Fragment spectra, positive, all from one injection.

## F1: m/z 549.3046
peaks = [(355.262, 100, "C24H35O2+"), (513.284, 83, "C30H41O7+ loss of 2 H2O"), (337.252, 65, "C24H33O+"), (495.273, 46, "C30H39O6+ loss of 3 H2O"), (159.117, 39, "C12H15+"), (85.028, 37, "C4H5O2+"), (105.070, 30, "C8H9+"), (81.070, 28, "C6H9+"), (531.294, 28, "C30H43O8+ loss of H2O"), (95.085, 27, "C7H11+"), (147.117, 26, "C11H15+"), (373.273, 26, "C24H37O3+"), (119.085, 25, "C9H11+"), (145.101, 25, "C11H13+"), (141.018, 24, "C6H5O4+"), (161.132, 24, "C12H17+"), (93.070, 23, "C7H9+"), (133.101, 21, "C10H13+"), (107.085, 21, "C8H11+"), (319.242, 20, "C24H31+"), (121.101, 17, "C9H13+"), (67.054, 16, "C5H7+"), (135.117, 16, "C10H15+"), (173.132, 16, "C13H17+"), (131.085, 15, "C10H11+"), (113.023, 14, "C5H5O3+"), (157.101, 14, "C12H13+"), (143.085, 12, "C11H11+")]
Call: Ion formula C30H45O9+; adduct and structure open. Estimated probability 0.99. Elutes at 5.2 min.

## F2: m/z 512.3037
peaks = [(108.048, 100, "C3H10NOS+"), (476.281, 61, "C27H42NO4S+ loss of 2 H2O"), (448.306, 59, "C26H42NO5+ loss of CH4OS"), (430.294, 49, "C26H40NO4+ loss of CH6O2S"), (494.294, 44, "C27H44NO5S+ loss of H2O"), (98.060, 28, "C5H8NO+"), (394.273, 28, "C26H36NO2+"), (412.283, 26, "C26H38NO3+"), (512.303, 20, "C27H46NO6S+ precursor"), (126.022, 20, "C2H8NO3S+"), (458.271, 16, "C27H40NO3S+ loss of 3 H2O"), (333.220, 16, "C24H29O+"), (81.070, 13, "C6H9+"), (351.231, 13, "C24H31O2+"), (209.132, 12, "C16H17+"), (119.086, 11, "C9H11+"), (124.042, 10, "C3H10NO2S+"), (93.070, 10, "C7H9+"), (369.240, 9), (440.261, 8, "C27H38NO2S+ loss of H8O4"), (95.086, 8, "C7H11+"), (159.116, 8, "C12H15+"), (67.054, 8, "C5H7+"), (131.085, 8, "C10H11+"), (109.101, 7, "C8H13+"), (90.037, 6, "C3H8NS+"), (107.085, 6, "C8H11+"), (79.054, 6, "C6H7+")]
Call: Ion formula C27H46NO6S+; adduct and structure open. Estimated probability 0.97. Elutes at 5.1 min.

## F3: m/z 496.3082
peaks = [(432.310, 100, "C26H42NO4+ loss of CH4OS"), (124.043, 96, "C3H10NO2S+"), (108.048, 63, "C3H10NOS+"), (496.310, 61, "C27H46NO5S+ precursor"), (460.288, 60, "C27H42NO3S+ loss of 2 H2O"), (478.301, 40), (414.299, 35, "C26H40NO3+ loss of CH6O2S"), (337.252, 24, "C24H33O+"), (81.070, 21, "C6H9+"), (126.022, 20, "C2H8NO3S+"), (98.060, 17, "C5H8NO+"), (105.070, 17, "C8H9+"), (159.117, 15, "C12H15+"), (107.086, 13, "C8H11+"), (93.070, 13, "C7H9+"), (90.037, 12, "C3H8NS+"), (145.101, 12, "C11H13+"), (95.085, 12, "C7H11+"), (133.101, 12, "C10H13+"), (147.116, 11, "C11H15+"), (396.289, 11, "C26H38NO2+"), (199.148, 11, "C15H19+"), (119.085, 11, "C9H11+"), (85.065, 11, "C5H9O+"), (91.054, 10, "C7H7+"), (206.084, 10, "C8H16NO3S+"), (67.054, 10, "C5H7+"), (319.242, 10, "C24H31+")]
Call: Tentative composition C27H46NO5S+. Class: Steroids and steroid derivatives. Estimated probability 0.75. Elutes at 5.3 min.

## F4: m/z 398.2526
peaks = [(398.253, 100, "C21H36NO6+ precursor"), (67.054, 50, "C5H7+"), (85.028, 36, "C4H5O2+"), (81.070, 30, "C6H9+"), (60.081, 19, "C3H10N+"), (93.070, 14, "C7H9+"), (79.054, 13, "C6H7+"), (123.116, 12, "C9H15+"), (107.085, 10, "C8H11+"), (109.101, 10, "C8H13+"), (116.071, 9, "C5H10NO2+"), (151.112, 9, "C10H15O+"), (91.054, 8, "C7H7+"), (105.070, 8, "C8H9+"), (133.102, 7, "C10H13+"), (95.086, 7, "C7H11+"), (70.065, 6, "C4H8N+"), (117.070, 6, "C9H9+"), (144.103, 6, "C7H14NO2+"), (135.117, 5, "C10H15+"), (91.070, 5), (72.081, 5, "C4H10N+"), (95.049, 5, "C6H7O+"), (107.049, 5, "C7H7O+"), (55.054, 5, "C4H7+"), (159.117, 4, "C12H15+"), (86.096, 4, "C5H12N+"), (149.133, 4, "C11H17+")]
Call: Level 3: CAR 14:3;O2 | C21H35NO6 | [M+H]+. Elutes at 5.1 min.

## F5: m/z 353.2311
peaks = [(101.060, 100, "C5H9O2+"), (55.054, 89, "C4H7+"), (111.044, 73, "C6H7O2+"), (83.049, 67, "C5H7O+"), (129.055, 50, "C6H9O3+"), (317.211, 35, "C20H29O3+ loss of 2 H2O"), (119.085, 26, "C9H11+"), (93.070, 26, "C7H9+"), (181.086, 25, "C10H13O3+"), (71.085, 23, "C5H11+"), (147.065, 22, "C6H11O4+"), (105.070, 20, "C8H9+"), (189.164, 20, "C14H21+"), (79.054, 18, "C6H7+"), (67.054, 17, "C5H7+"), (157.101, 17, "C12H13+"), (69.070, 15, "C5H9+"), (117.070, 15, "C9H9+"), (99.080, 15, "C6H11O+"), (59.049, 14, "C3H7O+"), (353.233, 14, "C20H33O5+ precursor"), (81.070, 13, "C6H9+"), (185.096, 13, "C13H13O+"), (173.133, 13, "C13H17+"), (129.069, 13, "C10H9+"), (121.065, 12, "C8H9O+"), (335.221, 12, "C20H31O4+ loss of H2O"), (131.085, 12, "C10H11+")]
Call: Ion formula C20H33O5+; adduct and structure open. Estimated probability 1.00. Elutes at 5.1 min.

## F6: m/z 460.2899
peaks = [(84.044, 100, "C4H6NO+"), (130.050, 75, "C5H8NO3+"), (148.060, 64, "C5H10NO4+"), (102.055, 26, "C4H8NO2+"), (277.216, 16, "C18H29O2+"), (295.226, 7, "C18H31O3+"), (81.070, 7, "C6H9+"), (67.054, 6, "C5H7+"), (93.070, 6, "C7H9+"), (79.054, 6, "C6H7+"), (442.281, 5, "C23H40NO7+ loss of H2O"), (55.054, 5, "C4H7+"), (95.086, 4, "C7H11+"), (107.086, 4), (69.070, 3), (56.050, 3), (109.102, 3), (97.101, 3), (133.101, 3), (91.054, 2), (119.086, 2), (125.096, 2), (105.070, 2), (151.111, 2), (121.101, 2), (71.086, 2)]
Call: Likely formula C23H41NO8 ([M+H]+, ion C23H42NO8+). Estimated probability 0.94. Elutes at 5.1 min.

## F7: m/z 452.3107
peaks = [(452.311, 100, "C24H42N3O5+ precursor"), (110.071, 79, "C5H8N3+"), (156.077, 21, "C6H10N3O2+"), (406.305, 14, "C23H40N3O3+ loss of CH2O2"), (83.060, 8, "C4H7N2+"), (95.060, 7, "C5H7N2+"), (93.045, 5, "C5H5N2+"), (112.087, 4, "C5H10N3+"), (55.054, 4, "C4H7+"), (97.101, 4, "C7H13+"), (81.070, 3, "C6H9+"), (95.085, 3, "C7H11+"), (69.070, 3), (67.054, 3), (107.085, 3), (93.070, 2), (85.101, 2), (91.070, 2), (125.096, 2), (83.085, 2), (79.054, 2), (135.117, 2), (95.049, 2)]
Call: Likely formula C24H41N3O5 ([M+H]+, ion C24H42N3O5+). Estimated probability 0.91. Elutes at 5.2 min.
Ranked candidates for C24H41N3O5 [M+H]+: O=C(O)CCCCCCCCCCCCCCCCC(=O)NC(Cc1cnc[nH]1)C(=O)O (in silico): 0.09; O=C(CCCCCCCC1OC1CCCCCCCCO)NC(Cc1cnc[nH]1)C(=O)O (in silico): 0.05; other: 0.86

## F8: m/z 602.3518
peaks = [(513.283, 100, "C30H41O7+ loss of H11NO4"), (355.262, 71), (531.294, 70, "C30H43O8+ loss of H9NO3"), (549.305, 69, "C30H45O9+ loss of 2 H2O + NH3"), (337.252, 43), (159.117, 40, "C12H15+"), (373.272, 37, "C24H37O3+"), (448.306, 33, "C26H42NO5+"), (105.070, 27, "C8H9+"), (81.070, 27, "C6H9+"), (107.085, 26, "C8H11+"), (161.132, 26, "C12H17+"), (495.273, 25), (95.085, 24, "C7H11+"), (147.116, 24, "C11H15+"), (145.101, 23, "C11H13+"), (93.070, 22, "C7H9+"), (85.028, 22, "C4H5O2+"), (119.085, 21, "C9H11+"), (141.018, 21, "C6H5O4+"), (133.101, 19, "C10H13+"), (121.101, 18, "C9H13+"), (131.086, 17, "C10H11+"), (319.241, 16, "C24H31+"), (199.148, 16, "C15H19+"), (157.101, 15, "C12H13+"), (173.132, 15, "C13H17+"), (185.132, 15, "C14H17+")]
Call: Ion formula C30H52NO11+; adduct and structure open. Estimated probability 0.99. Elutes at 5.1 min.

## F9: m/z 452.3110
peaks = [(110.071, 100, "C5H8N3+"), (452.311, 86, "C24H42N3O5+ precursor"), (156.077, 20, "C6H10N3O2+"), (83.060, 13, "C4H7N2+"), (406.305, 12, "C23H40N3O3+ loss of CH2O2"), (95.060, 11, "C5H7N2+"), (93.045, 6, "C5H5N2+"), (81.070, 5, "C6H9+"), (112.087, 5, "C5H10N3+"), (95.085, 4, "C7H11+"), (67.054, 4), (93.070, 3), (55.054, 3), (69.070, 2), (111.055, 2)]
Call: Likely formula C24H41N3O5 ([M+H]+, ion C24H42N3O5+). Estimated probability 0.93. Elutes at 5.0 min.
Ranked candidates for C24H41N3O5 [M+H]+: O=C(O)CCCCCCCCCCCCCCCCC(=O)NC(Cc1cnc[nH]1)C(=O)O (in silico): 0.09; O=C(CCCCCCCC1OC1CCCCCCCCO)NC(Cc1cnc[nH]1)C(=O)O (in silico): 0.05; other: 0.86

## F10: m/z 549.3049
peaks = [(513.284, 100, "C30H41O7+ loss of 2 H2O"), (337.252, 97), (355.263, 64), (159.117, 57, "C12H15+"), (531.296, 46, "C30H43O8+ loss of H2O"), (81.070, 43, "C6H9+"), (95.085, 40, "C7H11+"), (119.086, 40, "C9H11+"), (107.085, 39, "C8H11+"), (319.241, 39), (93.070, 34, "C7H9+"), (105.070, 33, "C8H9+"), (145.101, 30, "C11H13+"), (85.028, 29), (133.101, 27, "C10H13+"), (131.085, 27, "C10H11+"), (173.133, 26, "C13H17+"), (147.117, 26, "C11H15+"), (121.101, 26, "C9H13+"), (549.305, 23, "C30H45O9+ precursor"), (161.133, 23, "C12H17+"), (79.054, 22, "C6H7+"), (109.101, 22, "C8H13+"), (67.054, 21, "C5H7+"), (91.054, 18, "C7H7+"), (157.101, 17, "C12H13+"), (143.086, 17, "C11H11+"), (126.022, 17)]
Call: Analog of Bufalin (CC12CCC(O)CC1CCC1C2CCC2(C)C(c3ccc(=O)oc3)CCC12O); mass difference +162.0528, +C6H10O5. Ion C30H45O9+, neutral C30H44O9. The scaffold is a hypothesis. Elutes at 5.0 min.

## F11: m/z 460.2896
peaks = [(84.044, 100, "C4H6NO+"), (130.050, 70, "C5H8NO3+"), (148.060, 63, "C5H10NO4+"), (102.055, 26, "C4H8NO2+"), (124.043, 25), (81.070, 14, "C6H9+"), (460.295, 13, "C23H42NO8+ precursor"), (67.054, 10, "C5H7+"), (105.070, 9, "C8H9+"), (107.085, 9, "C8H11+"), (85.028, 8, "C4H5O2+"), (95.085, 8, "C7H11+"), (93.070, 8, "C7H9+"), (277.216, 7, "C18H29O2+"), (337.251, 7), (109.101, 7, "C8H13+"), (55.054, 6, "C4H7+"), (79.054, 6, "C6H7+"), (159.117, 6, "C12H15+"), (91.054, 6, "C7H7+"), (145.101, 5, "C11H13+"), (119.085, 5, "C9H11+"), (133.101, 5, "C10H13+"), (91.063, 5), (157.101, 5, "C12H13+"), (56.050, 5, "C3H6N+"), (173.132, 5, "C13H17+"), (270.168, 4)]
Call: Likely formula C23H41NO8 ([M+H]+, ion C23H42NO8+). Estimated probability 0.91. Elutes at 5.3 min.

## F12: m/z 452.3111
peaks = [(110.071, 100, "C5H8N3+"), (452.311, 94, "C24H42N3O5+ precursor"), (156.077, 23, "C6H10N3O2+"), (406.305, 16, "C23H40N3O3+ loss of CH2O2"), (57.070, 14, "C4H9+"), (95.060, 12, "C5H7N2+"), (71.086, 11, "C5H11+"), (83.060, 10, "C4H7N2+"), (81.070, 7, "C6H9+"), (112.087, 5, "C5H10N3+"), (93.045, 5, "C5H5N2+"), (67.054, 4, "C5H7+"), (141.127, 4), (85.028, 2), (127.039, 2), (93.070, 2), (69.070, 2), (103.039, 2)]
Call: Likely formula C24H41N3O5 ([M+H]+, ion C24H42N3O5+). Class: Carboxylic acids and derivatives. Estimated probability 0.91. Elutes at 5.3 min.
Ranked candidates for C24H41N3O5 [M+H]+: O=C(O)CCCCCCCCCCCCCCCCC(=O)NC(Cc1cnc[nH]1)C(=O)O (in silico): 0.09; O=C(CCCCCCCC1OC1CCCCCCCCO)NC(Cc1cnc[nH]1)C(=O)O (in silico): 0.05; other: 0.86

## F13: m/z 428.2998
peaks = [(428.300, 100, "C23H42NO6+ precursor"), (85.028, 38, "C4H5O2+"), (339.231, 25, "C23H31O2+ loss of H11NO4"), (93.070, 20, "C7H9+"), (357.241, 20, "C23H33O3+ loss of H9NO3"), (81.070, 16, "C6H9+"), (67.054, 15, "C5H7+"), (95.085, 14, "C7H11+"), (119.085, 12, "C9H11+"), (105.070, 12, "C8H9+"), (107.086, 11, "C8H11+"), (60.081, 11, "C3H10N+"), (375.254, 11, "C23H35O4+ loss of 2 H2O + NH3"), (79.054, 10, "C6H7+"), (109.101, 8, "C8H13+"), (189.163, 8, "C14H21+"), (133.101, 8, "C10H13+"), (69.070, 7, "C5H9+"), (84.081, 7, "C5H10N+"), (91.064, 7), (321.220, 6), (91.069, 6), (121.101, 6, "C9H13+"), (147.117, 5, "C11H15+"), (55.054, 5, "C4H7+"), (169.100, 5, "C13H13+"), (144.102, 5, "C7H14NO2+"), (71.085, 4, "C5H11+")]
Call: Lipid: CAR 16:2;O2 (C23H41NO6, [M+H]+). Only the carbons, unsaturation and extra oxygens of the chain are known. Elutes at 5.3 min.

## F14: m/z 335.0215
peaks = [(255.065, 100, "C15H11O4+ loss of SO3"), (335.021, 19, "C15H11O7S+ precursor"), (199.075, 13, "C13H11O2+"), (137.023, 8, "C7H5O3+"), (227.069, 4, "C14H11O3+"), (98.984, 4), (237.053, 2), (91.054, 2), (181.064, 2)]
Call: Likely formula C15H10O7S ([M+H]+, ion C15H11O7S+). Class: Isoflavonoids. Estimated probability 0.98. Elutes at 5.0 min.
Ranked candidates for C15H10O7S [M+H]+: [3-(4-hydroxyphenyl)-4-oxochromen-7-yl] hydrogen sulfate, O=c1c(-c2ccc(O)cc2)coc2cc(OS(=O)(=O)O)ccc12: 0.19; Daidzein 4'-sulfate, O=c1c(-c2ccc(OS(=O)(=O)O)cc2)coc2cc(O)ccc12: 0.12; other: 0.69

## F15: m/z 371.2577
peaks = [(371.257, 100, "C24H35O3+ precursor"), (353.247, 90, "C24H33O2+ loss of H2O"), (95.086, 41, "C7H11+"), (81.070, 37, "C6H9+"), (159.117, 27, "C12H15+"), (335.235, 27), (157.101, 25, "C12H13+"), (105.070, 24, "C8H9+"), (211.148, 22, "C16H19+"), (145.101, 22, "C11H13+"), (131.086, 20, "C10H11+"), (107.085, 20, "C8H11+"), (133.101, 19, "C10H13+"), (197.132, 19, "C15H17+"), (155.085, 19, "C12H11+"), (119.085, 18, "C9H11+"), (93.070, 18, "C7H9+"), (55.054, 17), (183.117, 17, "C14H15+"), (169.101, 16, "C13H13+"), (171.117, 16, "C13H15+"), (91.054, 16, "C7H7+"), (270.197, 16), (121.101, 15, "C9H13+"), (67.054, 15, "C5H7+"), (255.174, 14), (253.195, 13), (91.066, 13)]
Call: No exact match. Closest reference: Gitoxigenin, CC12CCC(O)CC1CCC1C2CCC2(C)C(C3=CC(=O)OC3)C(O)CC12O ([M+H-H2O]+ 373.2373), shifted by -1.9793 (+CH2 -O). Ion formula C24H35O3+. The scaffold is a hypothesis. Elutes at 5.3 min.

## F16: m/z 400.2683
peaks = [(400.269, 100, "C21H38NO6+ precursor"), (85.028, 52, "C4H5O2+"), (113.096, 28, "C7H13O+"), (69.070, 23, "C5H9+"), (60.081, 16, "C3H10N+"), (85.101, 14, "C6H13+"), (81.070, 12, "C6H9+"), (95.085, 10, "C7H11+"), (67.054, 10, "C5H7+"), (119.086, 9, "C9H11+"), (93.070, 8, "C7H9+"), (83.085, 8, "C6H11+"), (153.128, 8, "C10H17O+"), (55.054, 6, "C4H7+"), (105.070, 5, "C8H9+"), (107.085, 5, "C8H11+"), (213.076, 5, "C10H13O5+"), (323.183, 5), (109.101, 5, "C8H13+"), (57.070, 4, "C4H9+"), (71.049, 4, "C4H7O+"), (79.054, 4, "C6H7+"), (133.101, 4, "C10H13+"), (144.102, 4, "C7H14NO2+"), (135.117, 4, "C10H15+"), (84.080, 3, "C5H10N+"), (95.049, 3, "C6H7O+"), (192.780, 3)]
Call: [M+H]+ of CAR 14:2;O2, C21H37NO6 (rule-based lipid annotation). Only the carbons, unsaturation and extra oxygens of the chain are known. Elutes at 5.3 min.

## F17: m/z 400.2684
peaks = [(400.268, 100, "C21H38NO6+ precursor"), (85.028, 69, "C4H5O2+"), (60.081, 14, "C3H10N+"), (95.085, 9, "C7H11+"), (221.154, 8, "C14H21O2+"), (93.070, 7, "C7H9+"), (67.054, 7, "C5H7+"), (69.070, 7, "C5H9+"), (81.070, 7, "C6H9+"), (119.086, 6, "C9H11+"), (91.054, 6, "C7H7+"), (144.102, 6, "C7H14NO2+"), (175.148, 5, "C13H19+"), (185.133, 4, "C14H17+"), (79.054, 4, "C6H7+"), (109.101, 4, "C8H13+"), (105.070, 4, "C8H9+"), (161.133, 3, "C12H17+"), (107.086, 3, "C8H11+"), (203.142, 3, "C14H19O+"), (57.034, 3, "C3H5O+"), (83.086, 3, "C6H11+"), (137.096, 3), (135.117, 2), (212.818, 2), (123.081, 2), (55.054, 2), (97.065, 2)]
Call: CAR 14:2;O2, C21H37NO6, [M+H]+; acylcarnitine by its class-specific fragments. Elutes at 5.2 min.

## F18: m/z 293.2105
peaks = [(293.210, 100, "C18H29O3+ precursor"), (275.200, 63, "C18H27O2+ loss of H2O"), (95.049, 60, "C6H7O+"), (67.054, 59, "C5H7+"), (81.070, 51, "C6H9+"), (151.112, 49, "C10H15O+"), (95.086, 45, "C7H11+"), (93.070, 44, "C7H9+"), (55.054, 37, "C4H7+"), (79.054, 33, "C6H7+"), (105.070, 29, "C8H9+"), (107.086, 28, "C8H11+"), (91.054, 27, "C7H7+"), (119.085, 25, "C9H11+"), (69.070, 22, "C5H9+"), (83.085, 19, "C6H11+"), (137.096, 19, "C9H13O+"), (133.102, 17, "C10H13+"), (131.086, 17, "C10H11+"), (109.101, 16, "C8H13+"), (71.085, 16, "C5H11+"), (109.065, 15, "C7H9O+"), (55.018, 15, "C3H3O+"), (163.111, 14, "C11H15O+"), (159.117, 14, "C12H15+"), (223.133, 14, "C13H19O3+ loss of C5H10"), (149.096, 14, "C10H13O+"), (107.049, 12, "C7H7O+")]
Call: Ion formula C18H29O3+; adduct and structure open. Estimated probability 1.00. Elutes at 5.1 min.

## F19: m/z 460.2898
peaks = [(84.044, 100, "C4H6NO+"), (130.050, 84, "C5H8NO3+"), (277.215, 26, "C18H29O2+"), (148.060, 16, "C5H10NO4+"), (442.277, 13), (295.226, 12, "C18H31O3+"), (102.055, 11, "C4H8NO2+"), (81.070, 8, "C6H9+"), (93.070, 7, "C7H9+"), (55.054, 7, "C4H7+"), (83.085, 7, "C6H11+"), (95.086, 6, "C7H11+"), (67.054, 5, "C5H7+"), (97.101, 5, "C7H13+"), (424.268, 5, "C23H38NO6+ loss of 2 H2O"), (107.085, 5, "C8H11+"), (105.070, 5, "C8H9+"), (79.054, 5, "C6H7+"), (69.070, 4), (151.111, 4), (165.127, 3), (161.132, 3), (125.096, 3), (147.117, 3), (133.101, 3), (56.050, 3), (119.086, 3), (99.080, 3)]
Call: Likely formula C23H41NO8 ([M+H]+, ion C23H42NO8+). Estimated probability 0.93. Elutes at 5.0 min.

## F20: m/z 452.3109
peaks = [(452.311, 100, "C24H42N3O5+ precursor"), (110.071, 99, "C5H8N3+"), (156.077, 23, "C6H10N3O2+"), (57.070, 17, "C4H9+"), (406.306, 13, "C23H40N3O3+ loss of CH2O2"), (83.060, 11, "C4H7N2+"), (95.060, 10, "C5H7N2+"), (83.085, 7, "C6H11+"), (93.045, 5, "C5H5N2+"), (112.087, 5, "C5H10N3+"), (55.054, 5, "C4H7+"), (67.054, 4, "C5H7+"), (69.070, 3), (95.085, 3), (93.070, 2), (111.055, 2), (109.101, 2), (127.111, 2)]
Call: Likely formula C24H41N3O5 ([M+H]+, ion C24H42N3O5+). Class: Carboxylic acids and derivatives. Estimated probability 0.92. Elutes at 5.2 min.
Ranked candidates for C24H41N3O5 [M+H]+: O=C(O)CCCCCCCCCCCCCCCCC(=O)NC(Cc1cnc[nH]1)C(=O)O (in silico): 0.09; O=C(CCCCCCCC1OC1CCCCCCCCO)NC(Cc1cnc[nH]1)C(=O)O (in silico): 0.05; other: 0.86

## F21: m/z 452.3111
peaks = [(110.071, 100, "C5H8N3+"), (452.311, 94, "C24H42N3O5+ precursor"), (156.077, 22, "C6H10N3O2+"), (406.306, 12, "C23H40N3O3+ loss of CH2O2"), (95.060, 11, "C5H7N2+"), (83.060, 11, "C4H7N2+"), (67.054, 7, "C5H7+"), (93.044, 5, "C5H5N2+"), (81.070, 5, "C6H9+"), (69.070, 5, "C5H9+"), (95.085, 4, "C7H11+"), (93.070, 4, "C7H9+"), (71.085, 4, "C5H11+"), (55.054, 4, "C4H7+"), (112.087, 4), (109.101, 3), (97.101, 2), (121.101, 2), (99.080, 2)]
Call: Likely formula C24H41N3O5 ([M+H]+, ion C24H42N3O5+). Estimated probability 0.92. Elutes at 5.1 min.
Ranked candidates for C24H41N3O5 [M+H]+: O=C(O)CCCCCCCCCCCCCCCCC(=O)NC(Cc1cnc[nH]1)C(=O)O (in silico): 0.09; O=C(CCCCCCCC1OC1CCCCCCCCO)NC(Cc1cnc[nH]1)C(=O)O (in silico): 0.05; other: 0.86

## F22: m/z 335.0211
peaks = [(255.065, 100, "C15H11O4+ loss of SO3"), (335.021, 16, "C15H11O7S+ precursor"), (199.075, 10, "C13H11O2+"), (137.023, 6, "C7H5O3+"), (181.065, 4), (91.054, 4), (227.070, 4), (93.070, 3), (153.070, 2), (95.085, 2), (81.070, 2), (237.055, 2), (189.164, 2)]
Call: Likely formula C15H10O7S ([M+H]+, ion C15H11O7S+). Class: Isoflavonoids. Estimated probability 0.97. Elutes at 5.2 min.
Ranked candidates for C15H10O7S [M+H]+: [3-(4-hydroxyphenyl)-4-oxochromen-7-yl] hydrogen sulfate, O=c1c(-c2ccc(O)cc2)coc2cc(OS(=O)(=O)O)ccc12: 0.19; Daidzein 4'-sulfate, O=c1c(-c2ccc(OS(=O)(=O)O)cc2)coc2cc(O)ccc12: 0.12; other: 0.69

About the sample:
Source: Mus musculus
Acquired on: Q Exactive
Extract: 70% methanol
Material: cecum
Title: BAAT knockout mouse metabolome
